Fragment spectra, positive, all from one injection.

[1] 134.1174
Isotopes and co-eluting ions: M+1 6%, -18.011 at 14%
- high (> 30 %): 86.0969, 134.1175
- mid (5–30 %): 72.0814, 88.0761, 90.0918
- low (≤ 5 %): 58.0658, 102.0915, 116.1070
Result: Ion formula C6H16NO2+; adduct and structure open. Likely class: Organonitrogen compounds. (p = 1.00). Retention time: 10.0 min. CE 30.

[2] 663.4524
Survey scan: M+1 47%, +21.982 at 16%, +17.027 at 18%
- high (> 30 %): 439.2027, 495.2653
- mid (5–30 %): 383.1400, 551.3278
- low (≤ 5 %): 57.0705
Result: [M+H]+ of Tris(2,4-di-tert-butylphenyl)phosphate (C42H63O4P); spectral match. CC(C)(C)c1ccc(OP(=O)(Oc2ccc(C(C)(C)C)cc2C(C)(C)C)Oc2ccc(C(C)(C)C)cc2C(C)(C)C)c(C(C)(C)C)c1. (Organic phosphoric acids and derivatives). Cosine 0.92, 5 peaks. Retention time: 10.0 min. CE 30.

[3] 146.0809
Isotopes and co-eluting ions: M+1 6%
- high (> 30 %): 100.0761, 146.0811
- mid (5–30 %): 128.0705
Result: Ion C6H12NO3+, likely [M+H]+ of C6H11NO3; structure open. Likely class: Carboxylic acids and derivatives. (p = 0.96). Retention time: 10.0 min. CE 30.
Possible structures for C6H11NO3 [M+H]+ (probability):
- 30% CN1CC(O)CC1C(=O)O
- 9% O=C(O)C1CCC(O)CN1
- 61% none of these

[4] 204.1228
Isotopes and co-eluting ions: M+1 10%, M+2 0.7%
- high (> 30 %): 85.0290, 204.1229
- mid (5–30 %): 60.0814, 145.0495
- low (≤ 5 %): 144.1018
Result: Ion formula C9H18NO4+; adduct and structure open. (p = 1.00). Retention time: 10.1 min. CE 30.

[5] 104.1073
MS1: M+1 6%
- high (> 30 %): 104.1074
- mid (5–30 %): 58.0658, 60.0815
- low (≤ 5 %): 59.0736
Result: [M]+ of C5H14NO: Choline, C[N+](C)(C)CCO. (p = 0.93). Retention time: 10.1 min. CE 30.
Possible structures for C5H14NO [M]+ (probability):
- 93% Choline, C[N+](C)(C)CCO
- 7% none of these

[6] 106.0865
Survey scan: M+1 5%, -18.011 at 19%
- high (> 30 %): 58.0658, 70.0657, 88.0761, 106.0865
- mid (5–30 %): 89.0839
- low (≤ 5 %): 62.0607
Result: Ion C4H12NO2+, likely [M+H]+ of C4H11NO2; structure open. (p = 0.99). Retention time: 10.1 min. CE 30.
Possible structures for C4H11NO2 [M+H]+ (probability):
- 39% Diethanolamine, OCCNCCO
- 61% none of these

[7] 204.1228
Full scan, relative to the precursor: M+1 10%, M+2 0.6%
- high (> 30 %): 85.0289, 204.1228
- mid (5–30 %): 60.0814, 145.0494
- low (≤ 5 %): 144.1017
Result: Ion formula C9H18NO4+; adduct and structure open. (p = 1.00). Retention time: 10.1 min. CE 30.

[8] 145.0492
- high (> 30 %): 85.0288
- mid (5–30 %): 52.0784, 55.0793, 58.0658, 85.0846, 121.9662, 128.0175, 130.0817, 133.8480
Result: Ion formula C6H9O4+; adduct and structure open. (p = 0.93). Retention time: 10.1 min. CE 30.

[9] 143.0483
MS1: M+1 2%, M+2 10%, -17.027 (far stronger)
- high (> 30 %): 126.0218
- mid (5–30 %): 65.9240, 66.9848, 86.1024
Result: Ion formula C2H11N2O3S+; adduct and structure open. (p = 0.94). Retention time: 10.1 min. CE 30.
Possible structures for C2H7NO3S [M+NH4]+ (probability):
- 27% Taurine, NCCS(=O)(=O)O
- 73% none of these

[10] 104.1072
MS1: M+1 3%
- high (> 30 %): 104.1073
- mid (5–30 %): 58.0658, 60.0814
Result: [M]+ of C5H14NO: Choline, C[N+](C)(C)CCO. Likely class: Organonitrogen compounds. (p = 0.93). Retention time: 10.1 min. CE 30.
Possible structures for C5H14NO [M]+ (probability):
- 93% Choline, C[N+](C)(C)CCO
- 7% none of these

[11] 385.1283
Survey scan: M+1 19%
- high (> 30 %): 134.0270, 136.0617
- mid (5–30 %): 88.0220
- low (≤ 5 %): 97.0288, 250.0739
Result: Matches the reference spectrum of S-adenosylhomocysteine. Formula C14H20N6O5S, ion [M+H]+, structure Nc1ncnc2c1ncn2C1OC(CSCCC(N)C(=O)O)C(O)C1O. Retention time: 10.2 min. CE 30.

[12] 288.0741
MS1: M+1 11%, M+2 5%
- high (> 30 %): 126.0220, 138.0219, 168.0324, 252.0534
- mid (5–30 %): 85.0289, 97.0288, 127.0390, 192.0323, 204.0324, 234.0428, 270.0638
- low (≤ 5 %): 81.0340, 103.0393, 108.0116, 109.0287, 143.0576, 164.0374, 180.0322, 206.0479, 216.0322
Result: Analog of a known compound (O=S(=O)(O)CCNCC(O)C(O)C(O)CO); mass difference +27.9949, +CO. So [M+H]+ of C8H17NO8S. The formula is firmer than the structure. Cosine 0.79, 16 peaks. Retention time: 10.2 min. CE 30.

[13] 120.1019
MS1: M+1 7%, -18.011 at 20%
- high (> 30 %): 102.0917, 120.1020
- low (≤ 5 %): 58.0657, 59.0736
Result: Ion formula C5H14NO2+; adduct and structure open. Likely class: Organonitrogen compounds. (p = 1.00). Retention time: 10.2 min. CE 30.
Possible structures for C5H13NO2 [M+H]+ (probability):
- 47% 1-hydroxy-2-(trimethylazaniumyl)ethanolate, C[N+](C)(C)CC([O-])O
- 53% none of these

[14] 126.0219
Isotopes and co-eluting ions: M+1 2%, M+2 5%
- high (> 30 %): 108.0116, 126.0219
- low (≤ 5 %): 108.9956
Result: Ion formula C2H8NO3S+; adduct and structure open. Possibly formed in the source. (p = 0.99). Retention time: 10.2 min. CE 30.

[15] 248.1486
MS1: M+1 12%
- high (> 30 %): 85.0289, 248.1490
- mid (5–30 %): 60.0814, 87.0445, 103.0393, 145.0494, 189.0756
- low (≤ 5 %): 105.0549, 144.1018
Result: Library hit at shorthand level: CAR 4:0;O | C11H21NO5 | [M+H]+. Class: acylcarnitine. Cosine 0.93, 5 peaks. Retention time: 10.2 min. CE 30.

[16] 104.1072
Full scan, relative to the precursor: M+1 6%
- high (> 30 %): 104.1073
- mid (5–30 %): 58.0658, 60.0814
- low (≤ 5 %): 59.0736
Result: [M]+ of C5H14NO: Choline, C[N+](C)(C)CCO. Likely class: Organonitrogen compounds. (p = 0.93). Retention time: 10.2 min. CE 30.
Possible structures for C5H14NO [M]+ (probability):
- 93% Choline, C[N+](C)(C)CCO
- 7% none of these

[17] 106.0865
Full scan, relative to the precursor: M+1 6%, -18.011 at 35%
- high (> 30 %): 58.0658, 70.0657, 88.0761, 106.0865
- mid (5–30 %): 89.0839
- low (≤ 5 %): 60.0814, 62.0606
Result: Ion C4H12NO2+, likely [M+H]+ of C4H11NO2; structure open. (p = 0.99). Retention time: 10.2 min. CE 30.
Possible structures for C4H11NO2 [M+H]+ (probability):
- 39% Diethanolamine, OCCNCCO
- 61% none of these

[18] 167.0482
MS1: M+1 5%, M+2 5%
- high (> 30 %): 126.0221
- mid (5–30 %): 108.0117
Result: Ion formula C4H11N2O3S+; adduct and structure open. (p = 0.95). Retention time: 10.2 min. CE 30.

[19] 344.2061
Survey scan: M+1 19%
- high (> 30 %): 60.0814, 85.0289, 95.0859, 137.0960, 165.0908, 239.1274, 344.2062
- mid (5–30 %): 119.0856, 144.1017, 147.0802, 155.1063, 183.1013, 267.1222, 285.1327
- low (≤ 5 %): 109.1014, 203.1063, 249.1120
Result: CAR 10:2;O2, C17H29NO6, [M+H]+; acylcarnitine by its class-specific fragments. Retention time: 10.2 min. CE 30.

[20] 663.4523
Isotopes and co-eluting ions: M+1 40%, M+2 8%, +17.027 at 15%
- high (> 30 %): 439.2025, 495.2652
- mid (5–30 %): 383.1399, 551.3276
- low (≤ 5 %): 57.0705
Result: Level 2: Tris(2,4-di-tert-butylphenyl)phosphate | C42H63O4P | [M+H]+ | CC(C)(C)c1ccc(OP(=O)(Oc2ccc(C(C)(C)C)cc2C(C)(C)C)Oc2ccc(C(C)(C)C)cc2C(C)(C)C)c(C(C)(C)C)c1. Belongs to Organic acids and derivatives / Organic phosphoric acids and derivatives. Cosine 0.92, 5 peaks. Retention time: 10.2 min. CE 30.

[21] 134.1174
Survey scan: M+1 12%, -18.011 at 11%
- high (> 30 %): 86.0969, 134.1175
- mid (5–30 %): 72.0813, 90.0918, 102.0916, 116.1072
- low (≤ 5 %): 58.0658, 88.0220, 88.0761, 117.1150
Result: Ion formula C6H16NO2+; adduct and structure open. Likely class: Organonitrogen compounds. (p = 1.00). Retention time: 10.2 min. CE 30.

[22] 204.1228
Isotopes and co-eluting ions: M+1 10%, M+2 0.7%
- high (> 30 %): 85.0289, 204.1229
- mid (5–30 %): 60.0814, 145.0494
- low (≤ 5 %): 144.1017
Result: Ion formula C9H18NO4+; adduct and structure open. Likely class: Carboxylic acids and derivatives. (p = 1.00). Retention time: 10.2 min. CE 30.

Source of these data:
Organism: Mus musculus
MS platform: Thermo Q Exactive HF-X Orbitrap
Study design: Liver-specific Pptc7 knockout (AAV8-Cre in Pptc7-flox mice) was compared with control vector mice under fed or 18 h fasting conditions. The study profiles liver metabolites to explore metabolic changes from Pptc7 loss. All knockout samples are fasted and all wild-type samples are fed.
This injection: extract: acetonitrile/methanol/water 4/4/2; material: Liver; genotype: hepatic Pptc7 knockout; treatment: fasting 18 h; method: HILIC positive mode
Data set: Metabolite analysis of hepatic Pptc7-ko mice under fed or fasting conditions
